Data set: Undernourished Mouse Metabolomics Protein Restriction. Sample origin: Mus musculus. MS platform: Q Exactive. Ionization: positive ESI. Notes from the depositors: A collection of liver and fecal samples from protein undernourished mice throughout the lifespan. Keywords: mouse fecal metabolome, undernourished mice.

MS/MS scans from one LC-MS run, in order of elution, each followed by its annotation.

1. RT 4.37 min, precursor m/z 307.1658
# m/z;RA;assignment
307.167;8;C16H23N2O4+ precursor
289.155;6;C16H21N2O3+ (loss of H2O)
182.081;26;C9H12NO3+
170.081;6;C8H12NO3+
166.086;3;
164.070;100;C9H10NO2+
152.070;14;C8H10NO2+
138.091;55;C8H12NO+
136.076;55;C8H10NO+
126.091;6;C7H12NO+
124.076;10;C7H10NO+
109.065;2;
93.070;2;
91.054;3;
The ion is C16H23N2O4+. Confidence 0.99.

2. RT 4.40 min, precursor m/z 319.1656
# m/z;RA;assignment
319.165;100;C17H23N2O4+ precursor
301.154;49;C17H21N2O3+ (loss of H2O)
301.118;15;
283.108;20;
196.097;44;C10H14NO3+
195.089;30;C10H13NO3+•
194.081;33;C10H12NO3+
166.087;24;C9H12NO2+
152.070;49;C8H10NO2+
150.091;75;C9H12NO+
142.032;25;
136.075;37;C8H10NO+
124.076;56;C7H10NO+
108.081;25;C7H10N+
Likely formula C17H22N2O4 ([M+H]+, ion C17H23N2O4+). Confidence 0.76.

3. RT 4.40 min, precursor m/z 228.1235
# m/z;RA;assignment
228.124;17;C11H18NO4+ precursor
210.112;60;C11H16NO3+ (loss of H2O)
192.101;39;C11H14NO2+ (loss of 2 H2O)
165.091;5;C10H13O2+ (loss of CH5NO2)
164.107;56;C10H14NO+ (loss of CH2O2 + H2O)
163.940;6;
138.091;6;C8H12NO+ (loss of C3H6O3)
124.076;100;C7H10NO+
123.080;8;C8H11O+
122.096;8;C8H12N+
110.060;7;C6H8NO+
96.081;10;C6H10N+
95.086;20;C7H11+
67.054;9;C5H7+
The ion is C11H18NO4+. Confidence 0.99.

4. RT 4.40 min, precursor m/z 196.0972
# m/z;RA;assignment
196.097;74;C10H14NO3+ precursor
168.102;4;
150.091;4;C9H12NO+ (loss of CH2O2)
139.963;2;
137.084;5;
136.076;23;C8H10NO+ (loss of C2H4O2)
108.081;100;C7H10N+ (loss of C3H4O3)
55.018;4;C3H3O+
The ion is C10H14NO3+. Confidence 1.00.

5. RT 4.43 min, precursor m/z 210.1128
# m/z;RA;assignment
210.112;38;C11H16NO3+ precursor
192.102;17;C11H14NO2+ (loss of H2O)
168.102;5;C9H14NO2+ (loss of C2H2O)
167.094;5;
165.091;9;C10H13O2+ (loss of CH3NO)
164.107;25;C10H14NO+ (loss of CH2O2)
140.107;5;C8H14NO+ (loss of C3H2O2)
124.076;100;C7H10NO+ (loss of C4H6O2)
123.080;8;C8H11O+ (loss of C3H5NO2)
122.096;6;C8H12N+ (loss of C3H4O3)
110.060;5;C6H8NO+
96.081;12;C6H10N+
95.085;12;C7H11+
67.054;3;
The ion is C11H16NO3+. Confidence 1.00.
